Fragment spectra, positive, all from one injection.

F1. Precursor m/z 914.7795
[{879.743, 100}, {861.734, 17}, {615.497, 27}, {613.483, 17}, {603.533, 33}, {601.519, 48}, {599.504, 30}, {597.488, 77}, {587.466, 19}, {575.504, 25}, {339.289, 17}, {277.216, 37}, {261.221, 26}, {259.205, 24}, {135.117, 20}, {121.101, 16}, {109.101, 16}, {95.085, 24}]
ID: Composition C57H104NO7+; not identified further. (p = 0.96). Elutes at 619 s. CE 35.
Annotated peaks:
  879.743 C57H99O6+ loss of H2O + NH3
  861.734 C57H97O5+ loss of 2 H2O + NH3
  615.497 C39H67O5+
  613.483 C39H65O5+
  603.533 C39H71O4+
  601.519 C39H69O4+
  599.504 C39H67O4+
  597.488 C39H65O4+
  587.466 C37H63O5+
  575.504 C37H67O4+
  339.289 C21H39O3+
  277.216 C18H29O2+
  261.221 C18H29O+
  259.205 C18H27O+
  135.117 C10H15+
  121.101 C9H13+
  109.101 C8H13+
  95.085 C7H11+

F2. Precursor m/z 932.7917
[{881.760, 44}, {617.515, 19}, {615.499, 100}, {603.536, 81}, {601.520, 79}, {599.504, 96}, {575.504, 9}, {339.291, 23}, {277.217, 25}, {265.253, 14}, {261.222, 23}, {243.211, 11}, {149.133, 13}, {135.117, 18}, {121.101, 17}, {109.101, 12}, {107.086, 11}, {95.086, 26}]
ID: Composition C57H106NO8+; not identified further. (p = 0.97). Elutes at 621 s. CE 35.
Annotated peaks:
  617.515 C39H69O5+
  615.499 C39H67O5+
  603.536 C39H71O4+
  601.520 C39H69O4+
  599.504 C39H67O4+
  575.504 C37H67O4+
  339.291 C24H37N+•
  277.217 C18H29O2+
  265.253 C18H33O+
  261.222 C18H29O+
  243.211 C18H27+
  149.133 C11H17+
  135.117 C10H15+
  121.101 C9H13+
  109.101 C8H13+
  107.086 C8H11+
  95.086 C7H11+

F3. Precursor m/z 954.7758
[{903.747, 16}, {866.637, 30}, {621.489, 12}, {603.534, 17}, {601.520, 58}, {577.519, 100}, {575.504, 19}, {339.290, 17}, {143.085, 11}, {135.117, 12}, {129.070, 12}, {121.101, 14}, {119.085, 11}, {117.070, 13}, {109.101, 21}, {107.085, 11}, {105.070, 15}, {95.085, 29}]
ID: Composition C57H105NNaO8+; not identified further. Another ion of the same compound would help confirm this. (p = 0.93). Elutes at 621 s. CE 35.
Annotated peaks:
  603.534 C39H71O4+
  601.520 C39H69O4+
  577.519 C37H69O4+
  575.504 C37H67O4+
  339.290 C21H39O3+
  143.085 C11H11+
  135.117 C10H15+
  129.070 C10H9+
  121.101 C9H13+
  119.085 C9H11+
  117.070 C9H9+
  109.101 C8H13+
  107.085 C8H11+
  105.070 C8H9+
  95.085 C7H11+

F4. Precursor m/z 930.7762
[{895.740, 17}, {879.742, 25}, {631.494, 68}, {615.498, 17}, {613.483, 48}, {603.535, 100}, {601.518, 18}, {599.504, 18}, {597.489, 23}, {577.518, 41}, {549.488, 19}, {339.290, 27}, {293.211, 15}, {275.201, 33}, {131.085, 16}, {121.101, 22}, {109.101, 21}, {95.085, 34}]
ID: Tentative composition C57H104NO8+. Elutes at 622 s. CE 35.
Annotated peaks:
  895.740 C57H99O7+ loss of H2O + NH3
  631.494 C39H67O6+
  615.498 C39H67O5+
  613.483 C39H65O5+
  603.535 C39H71O4+
  601.518 C39H69O4+
  599.504 C39H67O4+
  597.489 C39H65O4+
  577.518 C37H69O4+
  549.488 C35H65O4+
  339.290 C21H39O3+
  293.211 C18H29O3+
  275.201 C18H27O2+
  131.085 C10H11+
  121.101 C9H13+
  109.101 C8H13+
  95.085 C7H11+

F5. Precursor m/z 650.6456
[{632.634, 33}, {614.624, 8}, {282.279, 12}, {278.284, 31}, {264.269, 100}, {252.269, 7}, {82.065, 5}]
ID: Level 3: Cer 42:1;O2 | C42H83NO3 | [M+H]+. Elutes at 623 s. CE 35.
Annotated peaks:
  632.634 C42H82NO2+ loss of H2O
  614.624 C42H80NO+ loss of 2 H2O
  282.279 C18H36NO+
  278.284 C19H36N+
  264.269 C18H34N+
  252.269 C17H34N+
  82.065 C5H8N+

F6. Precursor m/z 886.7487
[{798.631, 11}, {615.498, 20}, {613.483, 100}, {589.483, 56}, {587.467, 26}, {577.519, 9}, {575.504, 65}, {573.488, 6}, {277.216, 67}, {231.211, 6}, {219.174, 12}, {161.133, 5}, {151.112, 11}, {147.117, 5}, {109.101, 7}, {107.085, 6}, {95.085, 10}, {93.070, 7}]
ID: Tentative composition C55H100NO7+. Elutes at 625 s. CE 35.
Annotated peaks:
  615.498 C39H67O5+
  613.483 C39H65O5+
  589.483 C37H65O5+
  587.467 C37H63O5+
  577.519 C37H69O4+
  575.504 C37H67O4+
  573.488 C37H65O4+
  277.216 C18H29O2+
  231.211 C17H27+
  219.174 C15H23O+
  161.133 C12H17+
  151.112 C10H15O+
  147.117 C11H15+
  109.101 C8H13+
  107.085 C8H11+
  95.085 C7H11+
  93.070 C7H9+

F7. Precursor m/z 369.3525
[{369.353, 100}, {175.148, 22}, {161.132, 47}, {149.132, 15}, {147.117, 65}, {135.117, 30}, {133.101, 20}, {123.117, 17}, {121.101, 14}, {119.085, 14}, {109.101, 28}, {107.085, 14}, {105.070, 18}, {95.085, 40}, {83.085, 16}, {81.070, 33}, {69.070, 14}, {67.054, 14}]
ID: Composition C27H45+; not identified further. (p = 1.00). Elutes at 625 s. CE 35.
Annotated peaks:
  369.353 precursor
  175.148 C13H19+
  161.132 C12H17+
  149.132 C11H17+
  147.117 C11H15+
  135.117 C10H15+
  133.101 C10H13+
  123.117 C9H15+
  121.101 C9H13+
  119.085 C9H11+
  109.101 C8H13+
  107.085 C8H11+
  105.070 C8H9+
  95.085 C7H11+
  83.085 C6H11+
  81.070 C6H9+
  69.070 C5H9+
  67.054 C5H7+

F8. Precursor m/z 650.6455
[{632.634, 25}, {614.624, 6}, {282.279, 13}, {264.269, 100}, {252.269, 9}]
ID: Cer 18:1;O2/24:0, C42H83NO3, [M+H]+; ceramide by its class-specific fragments. Double-bond positions are not determined. Elutes at 626 s. CE 35.
Annotated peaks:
  632.634 C42H82NO2+ loss of H2O
  614.624 C42H80NO+ loss of 2 H2O
  282.279 C18H36NO+
  264.269 C18H34N+
  252.269 C17H34N+

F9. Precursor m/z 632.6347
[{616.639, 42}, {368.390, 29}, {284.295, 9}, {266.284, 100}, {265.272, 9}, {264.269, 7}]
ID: Composition C42H82NO2+; not identified further. (p = 0.95). Elutes at 627 s. CE 35.
Annotated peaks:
  368.390 C24H50NO+
  284.295 C18H38NO+
  266.284 C18H36N+
  264.269 C18H34N+

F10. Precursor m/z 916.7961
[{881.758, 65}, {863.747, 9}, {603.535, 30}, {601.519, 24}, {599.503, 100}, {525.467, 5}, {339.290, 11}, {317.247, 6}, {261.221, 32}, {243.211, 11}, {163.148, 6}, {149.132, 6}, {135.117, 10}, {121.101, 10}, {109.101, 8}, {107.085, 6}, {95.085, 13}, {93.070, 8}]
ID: C57H102O7, [M+NH4]+: TG 54:4;O or an isomer (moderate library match). Elutes at 627 s. CE 35.
Annotated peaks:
  881.758 C57H101O6+ loss of H2O + NH3
  863.747 C57H99O5+ loss of 2 H2O + NH3
  601.519 C39H69O4+
  599.503 C39H67O4+
  339.290 C21H39O3+
  317.247 C21H33O2+
  261.221 C18H29O+
  243.211 C18H27+
  163.148 C12H19+
  149.132 C11H17+
  135.117 C10H15+

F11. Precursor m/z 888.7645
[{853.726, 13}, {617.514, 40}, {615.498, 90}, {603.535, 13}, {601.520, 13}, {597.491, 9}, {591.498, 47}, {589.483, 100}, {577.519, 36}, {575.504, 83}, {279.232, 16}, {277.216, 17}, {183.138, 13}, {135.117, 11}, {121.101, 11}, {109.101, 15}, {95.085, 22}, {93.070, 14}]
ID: Ion C55H102NO7+, likely [M+NH4]+ of C55H98O7; structure open. Class: Glycerolipids. (p = 0.94). Elutes at 629 s. CE 35.
Annotated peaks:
  853.726 C55H97O6+ loss of H2O + NH3
  617.514 C39H69O5+
  615.498 C39H67O5+
  603.535 C39H71O4+
  601.520 C39H69O4+
  591.498 C37H67O5+
  589.483 C37H65O5+
  577.519 C37H69O4+
  575.504 C37H67O4+
  279.232 C18H31O2+
  277.216 C18H29O2+
  183.138 C11H19O2+
  135.117 C10H15+
  121.101 C9H13+
  109.101 C8H13+
  95.085 C7H11+
  93.070 C7H9+

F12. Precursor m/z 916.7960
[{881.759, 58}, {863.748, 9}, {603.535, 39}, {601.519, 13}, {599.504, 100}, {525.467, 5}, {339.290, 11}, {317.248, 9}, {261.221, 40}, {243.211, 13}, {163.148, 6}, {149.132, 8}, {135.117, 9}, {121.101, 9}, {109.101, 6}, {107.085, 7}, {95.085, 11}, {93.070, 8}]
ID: C57H102O7, [M+NH4]+: TG 54:4;O or an isomer (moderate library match). Sum composition; the individual chains are not resolved. Elutes at 630 s. CE 35.
Annotated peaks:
  881.759 C57H101O6+ loss of H2O + NH3
  863.748 C57H99O5+ loss of 2 H2O + NH3
  601.519 C39H69O4+
  599.504 C39H67O4+
  339.290 C21H39O3+
  261.221 C18H29O+
  243.211 C18H27+
  163.148 C12H19+
  149.132 C11H17+
  135.117 C10H15+

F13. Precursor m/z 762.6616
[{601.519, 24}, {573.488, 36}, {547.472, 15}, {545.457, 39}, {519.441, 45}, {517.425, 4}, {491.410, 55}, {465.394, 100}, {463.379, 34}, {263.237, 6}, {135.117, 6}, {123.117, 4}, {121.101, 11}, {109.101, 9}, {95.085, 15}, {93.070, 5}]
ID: [M+NH4]+ of TG 44:3, C47H84O6 (rule-based lipid annotation). Elutes at 631 s. CE 35.
Annotated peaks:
  601.519 C39H69O4+
  573.488 C37H65O4+
  547.472 C35H63O4+
  545.457 C35H61O4+
  519.441 C33H59O4+
  517.425 C33H57O4+
  491.410 C31H55O4+
  465.394 C29H53O4+
  463.379 C29H51O4+
  263.237 C18H31O+
  135.117 C10H15+
  123.117 C9H15+
  121.101 C9H13+
  109.101 C8H13+
  95.085 C7H11+
  93.070 C7H9+

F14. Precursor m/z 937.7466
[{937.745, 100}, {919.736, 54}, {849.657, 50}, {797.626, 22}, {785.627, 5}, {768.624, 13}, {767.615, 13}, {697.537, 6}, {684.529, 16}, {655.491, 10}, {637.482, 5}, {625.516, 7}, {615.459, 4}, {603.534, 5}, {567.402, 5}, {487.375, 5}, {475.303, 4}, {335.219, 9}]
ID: Tentative composition C57H102NaO8+. Elutes at 632 s. CE 35.
Annotated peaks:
  937.745 precursor
  919.736 C57H100NaO7+ loss of H2O
  849.657 C52H90NaO7+ loss of C5H12O
  637.482 C39H66NaO5+
  615.459 C36H64NaO6+
  567.402 C34H56NaO5+
  487.375 C29H52NaO4+
  335.219 C18H32NaO4+

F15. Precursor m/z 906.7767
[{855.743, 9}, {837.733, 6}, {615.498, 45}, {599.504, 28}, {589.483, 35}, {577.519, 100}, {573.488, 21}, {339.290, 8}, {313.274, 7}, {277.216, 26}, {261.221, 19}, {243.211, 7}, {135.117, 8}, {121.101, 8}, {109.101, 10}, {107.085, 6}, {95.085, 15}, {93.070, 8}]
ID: Level 3: C55H100O8 | [M+NH4]+ | TG 52:3;O2 or isomer. Elutes at 632 s. CE 35.
Annotated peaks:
  589.483 C37H65O5+
  577.519 C37H69O4+
  573.488 C37H65O4+
  339.290 C21H39O3+
  313.274 C19H37O3+
  277.216 C18H29O2+
  261.221 C18H29O+
  243.211 C18H27+
  135.117 C10H15+
  121.101 C9H13+
  109.101 C8H13+
  107.085 C8H11+

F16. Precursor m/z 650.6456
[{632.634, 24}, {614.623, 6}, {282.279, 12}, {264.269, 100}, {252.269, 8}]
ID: Lipid: Cer 18:1;O2/24:0 (C42H83NO3, [M+H]+). Elutes at 633 s. CE 35.
Annotated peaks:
  632.634 C42H82NO2+ loss of H2O
  614.623 C42H80NO+ loss of 2 H2O
  282.279 C18H36NO+
  264.269 C18H34N+
  252.269 C17H34N+

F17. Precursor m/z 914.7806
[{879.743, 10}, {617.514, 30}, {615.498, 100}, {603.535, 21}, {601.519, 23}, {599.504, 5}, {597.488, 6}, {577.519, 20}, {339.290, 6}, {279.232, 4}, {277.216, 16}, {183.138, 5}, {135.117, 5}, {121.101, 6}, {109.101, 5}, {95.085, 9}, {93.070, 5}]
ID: Tentative composition C57H104NO7+. Elutes at 633 s. CE 35.
Annotated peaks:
  879.743 C57H99O6+ loss of H2O + NH3
  617.514 C39H69O5+
  615.498 C39H67O5+
  603.535 C39H71O4+
  601.519 C39H69O4+
  599.504 C39H67O4+
  597.488 C39H65O4+
  577.519 C37H69O4+
  339.290 C21H39O3+
  279.232 C18H31O2+
  277.216 C18H29O2+
  183.138 C11H19O2+
  135.117 C10H15+
  121.101 C9H13+
  109.101 C8H13+
  95.085 C7H11+
  93.070 C7H9+

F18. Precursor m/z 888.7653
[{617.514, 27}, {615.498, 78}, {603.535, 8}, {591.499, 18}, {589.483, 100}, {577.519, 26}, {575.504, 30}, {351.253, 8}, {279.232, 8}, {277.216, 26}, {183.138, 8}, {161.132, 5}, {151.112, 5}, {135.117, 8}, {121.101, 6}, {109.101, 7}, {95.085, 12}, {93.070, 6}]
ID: Ion C55H102NO7+, likely [M+NH4]+ of C55H98O7; structure open. (p = 0.99). Elutes at 633 s. CE 35.
Annotated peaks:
  617.514 C39H69O5+
  615.498 C39H67O5+
  603.535 C39H71O4+
  591.499 C37H67O5+
  589.483 C37H65O5+
  577.519 C37H69O4+
  575.504 C37H67O4+
  351.253 C21H35O4+
  279.232 C18H31O2+
  277.216 C18H29O2+
  183.138 C11H19O2+
  161.132 C12H17+
  151.112 C10H15O+
  135.117 C10H15+
  121.101 C9H13+
  109.101 C8H13+
  95.085 C7H11+
  93.070 C7H9+

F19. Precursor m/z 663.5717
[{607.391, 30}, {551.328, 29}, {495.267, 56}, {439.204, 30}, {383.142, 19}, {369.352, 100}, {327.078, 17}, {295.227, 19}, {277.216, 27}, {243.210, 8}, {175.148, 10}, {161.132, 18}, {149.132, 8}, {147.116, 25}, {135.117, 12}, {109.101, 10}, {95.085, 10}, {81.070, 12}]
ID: Ion C45H75O3+, likely [M+H]+ of C45H74O3; structure open. Class: Steroids and steroid derivatives. (p = 0.93). Elutes at 634 s. CE 35.
Annotated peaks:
  369.352 C27H45+
  295.227 C18H31O3+
  277.216 C18H29O2+
  243.210 C18H27+
  175.148 C13H19+
  161.132 C12H17+
  149.132 C11H17+
  147.116 C11H15+
  135.117 C10H15+
  109.101 C8H13+
  95.085 C7H11+
  81.070 C6H9+

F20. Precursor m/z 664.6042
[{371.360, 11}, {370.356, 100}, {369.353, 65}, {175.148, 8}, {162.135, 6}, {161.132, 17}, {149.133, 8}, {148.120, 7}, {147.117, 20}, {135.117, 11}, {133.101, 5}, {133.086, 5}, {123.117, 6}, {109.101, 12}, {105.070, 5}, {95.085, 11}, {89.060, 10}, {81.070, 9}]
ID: Level 3: CE 18:3 | C45H74O2 | [M+NH4]+. The chain is known only by its carbons and double bonds. Elutes at 634 s. CE 35.
Annotated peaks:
  369.353 C27H45+
  175.148 C13H19+
  161.132 C12H17+
  149.133 C11H17+
  147.117 C11H15+
  135.117 C10H15+
  133.101 C10H13+
  123.117 C9H15+
  109.101 C8H13+
  105.070 C8H9+
  95.085 C7H11+
  81.070 C6H9+

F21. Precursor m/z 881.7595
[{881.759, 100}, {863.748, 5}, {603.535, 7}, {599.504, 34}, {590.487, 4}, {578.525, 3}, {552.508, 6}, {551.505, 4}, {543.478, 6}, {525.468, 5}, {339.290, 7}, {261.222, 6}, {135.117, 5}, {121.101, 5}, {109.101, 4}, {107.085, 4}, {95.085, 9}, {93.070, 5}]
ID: Ion C57H101O6+, likely [M+H]+ of C57H100O6; structure open. Class: Glycerolipids. (p = 0.91). Elutes at 635 s. CE 35.
Annotated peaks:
  881.759 precursor
  863.748 C57H99O5+ loss of H2O
  603.535 C39H71O4+
  599.504 C39H67O4+
  551.505 C35H67O4+
  543.478 C36H63O3+
  525.468 C36H61O2+
  339.290 C21H39O3+
  261.222 C18H29O+
  135.117 C10H15+
  121.101 C9H13+
  109.101 C8H13+
  107.085 C8H11+
  95.085 C7H11+
  93.070 C7H9+

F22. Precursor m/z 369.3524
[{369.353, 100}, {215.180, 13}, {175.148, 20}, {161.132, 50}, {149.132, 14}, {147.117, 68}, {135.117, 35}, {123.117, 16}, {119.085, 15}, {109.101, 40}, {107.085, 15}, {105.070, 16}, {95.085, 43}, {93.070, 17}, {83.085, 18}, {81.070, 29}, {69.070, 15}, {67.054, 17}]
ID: Composition C27H45+; not identified further. Class: Steroids and steroid derivatives. (p = 1.00). Elutes at 636 s. CE 35.
Annotated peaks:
  369.353 precursor
  215.180 C16H23+
  175.148 C13H19+
  161.132 C12H17+
  149.132 C11H17+
  147.117 C11H15+
  135.117 C10H15+
  123.117 C9H15+
  119.085 C9H11+
  109.101 C8H13+
  107.085 C8H11+
  105.070 C8H9+
  95.085 C7H11+
  93.070 C7H9+
  83.085 C6H11+
  81.070 C6H9+
  69.070 C5H9+
  67.054 C5H7+

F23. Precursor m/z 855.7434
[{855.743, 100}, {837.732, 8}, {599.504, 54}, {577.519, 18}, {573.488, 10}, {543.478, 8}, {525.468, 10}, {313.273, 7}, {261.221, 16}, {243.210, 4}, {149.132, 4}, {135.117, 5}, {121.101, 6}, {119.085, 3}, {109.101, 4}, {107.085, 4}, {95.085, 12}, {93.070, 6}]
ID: Ion C55H99O6+, likely [M+H]+ of C55H98O6; structure open. Class: Glycerolipids. (p = 0.96). Elutes at 636 s. CE 35.
Annotated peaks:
  855.743 precursor
  837.732 C55H97O5+ loss of H2O
  599.504 C39H67O4+
  577.519 C37H69O4+
  573.488 C37H65O4+
  543.478 C36H63O3+
  525.468 C36H61O2+
  313.273 C19H37O3+
  261.221 C18H29O+
  243.210 C18H27+
  149.132 C11H17+
  135.117 C10H15+
  121.101 C9H13+
  119.085 C9H11+
  109.101 C8H13+
  107.085 C8H11+
  95.085 C7H11+
  93.070 C7H9+

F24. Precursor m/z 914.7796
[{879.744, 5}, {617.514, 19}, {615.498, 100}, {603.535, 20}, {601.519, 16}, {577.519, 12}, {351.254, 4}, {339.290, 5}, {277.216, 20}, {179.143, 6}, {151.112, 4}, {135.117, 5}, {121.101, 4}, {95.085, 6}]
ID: Tentative composition C57H104NO7+. Elutes at 636 s. CE 35.
Annotated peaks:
  879.744 C57H99O6+ loss of H2O + NH3
  617.514 C39H69O5+
  615.498 C39H67O5+
  603.535 C39H71O4+
  601.519 C39H69O4+
  577.519 C37H69O4+
  351.254 C21H35O4+
  339.290 C21H39O3+
  277.216 C18H29O2+
  179.143 C12H19O+
  151.112 C10H15O+
  135.117 C10H15+
  121.101 C9H13+
  95.085 C7H11+

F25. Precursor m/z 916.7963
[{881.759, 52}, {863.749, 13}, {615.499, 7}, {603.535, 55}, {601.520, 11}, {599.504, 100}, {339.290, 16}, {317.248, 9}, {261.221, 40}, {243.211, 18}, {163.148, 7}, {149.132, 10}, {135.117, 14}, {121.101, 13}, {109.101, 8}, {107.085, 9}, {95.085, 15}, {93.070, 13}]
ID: [M+NH4]+ of C57H102O7. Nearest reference: TG 54:4;O; the fit is partial. Only the total of carbons and double bonds is known. Elutes at 637 s. CE 35.
Annotated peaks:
  881.759 C57H101O6+ loss of H2O + NH3
  863.749 C57H99O5+ loss of 2 H2O + NH3
  601.520 C39H69O4+
  599.504 C39H67O4+
  339.290 C21H39O3+
  261.221 C18H29O+
  243.211 C18H27+
  163.148 C12H19+
  149.132 C11H17+
  135.117 C10H15+

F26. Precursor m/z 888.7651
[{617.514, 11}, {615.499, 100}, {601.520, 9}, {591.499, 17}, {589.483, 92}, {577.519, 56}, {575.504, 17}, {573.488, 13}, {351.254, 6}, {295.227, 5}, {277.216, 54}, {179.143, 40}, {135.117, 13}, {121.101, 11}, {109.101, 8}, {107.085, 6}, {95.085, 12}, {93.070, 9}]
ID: Ion C55H102NO7+, likely [M+NH4]+ of C55H98O7; structure open. (p = 0.99). Elutes at 637 s. CE 35.
Annotated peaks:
  617.514 C39H69O5+
  615.499 C39H67O5+
  601.520 C39H69O4+
  591.499 C37H67O5+
  589.483 C37H65O5+
  577.519 C37H69O4+
  575.504 C37H67O4+
  573.488 C37H65O4+
  351.254 C21H35O4+
  295.227 C18H31O3+
  277.216 C18H29O2+
  179.143 C12H19O+
  135.117 C10H15+
  121.101 C9H13+
  109.101 C8H13+
  107.085 C8H11+
  95.085 C7H11+
  93.070 C7H9+

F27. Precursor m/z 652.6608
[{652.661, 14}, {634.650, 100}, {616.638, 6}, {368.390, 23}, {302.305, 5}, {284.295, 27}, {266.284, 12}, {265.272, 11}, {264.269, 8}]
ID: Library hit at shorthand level: Cer 42:0;O2 | C42H85NO3 | [M+H]+. Sum composition; the individual chains are not resolved. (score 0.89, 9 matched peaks). Elutes at 638 s. CE 35.
Annotated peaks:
  652.661 precursor
  634.650 C42H84NO2+ loss of H2O
  616.638 C42H82NO+ loss of 2 H2O
  368.390 C24H50NO+
  302.305 C18H40NO2+
  284.295 C18H38NO+
  266.284 C18H36N+

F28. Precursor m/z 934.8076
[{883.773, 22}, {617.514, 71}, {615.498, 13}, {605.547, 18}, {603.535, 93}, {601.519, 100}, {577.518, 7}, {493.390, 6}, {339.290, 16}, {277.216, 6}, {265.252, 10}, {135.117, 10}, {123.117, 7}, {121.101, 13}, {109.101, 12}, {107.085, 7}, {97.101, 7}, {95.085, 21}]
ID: Ion C57H108NO8+, likely [M+NH4]+ of C57H104O8; structure open. (p = 0.96). Elutes at 638 s. CE 35.
Annotated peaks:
  617.514 C39H69O5+
  603.535 C39H71O4+
  601.519 C39H69O4+
  577.518 C37H69O4+
  339.290 C21H39O3+
  277.216 C18H29O2+
  265.252 C18H33O+
  135.117 C10H15+
  123.117 C9H15+
  121.101 C9H13+
  109.101 C8H13+
  107.085 C8H11+
  97.101 C7H13+
  95.085 C7H11+

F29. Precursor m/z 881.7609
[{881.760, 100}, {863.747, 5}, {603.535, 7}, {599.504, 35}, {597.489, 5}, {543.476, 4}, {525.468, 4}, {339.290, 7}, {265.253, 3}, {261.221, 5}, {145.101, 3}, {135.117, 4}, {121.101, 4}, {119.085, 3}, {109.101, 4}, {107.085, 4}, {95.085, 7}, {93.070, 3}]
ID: Ion C57H101O6+, likely [M+H]+ of C57H100O6; structure open. (p = 0.92). Elutes at 639 s. CE 35.
Annotated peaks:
  881.760 precursor
  863.747 C57H99O5+ loss of H2O
  603.535 C39H71O4+
  599.504 C39H67O4+
  597.489 C39H65O4+
  543.476 C36H63O3+
  525.468 C36H61O2+
  339.290 C21H39O3+
  265.253 C18H33O+
  261.221 C18H29O+
  145.101 C11H13+
  135.117 C10H15+
  121.101 C9H13+
  119.085 C9H11+
  109.101 C8H13+
  107.085 C8H11+
  95.085 C7H11+
  93.070 C7H9+

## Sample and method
Sample origin: Homo sapiens
Instrument: Obitrap ID-X Tribrid
Material: tibial bone
Decomposition stage: Fresh
Clinical group: deceased body donor
Time: 2-10 days (fresh, pre-placement)
Method: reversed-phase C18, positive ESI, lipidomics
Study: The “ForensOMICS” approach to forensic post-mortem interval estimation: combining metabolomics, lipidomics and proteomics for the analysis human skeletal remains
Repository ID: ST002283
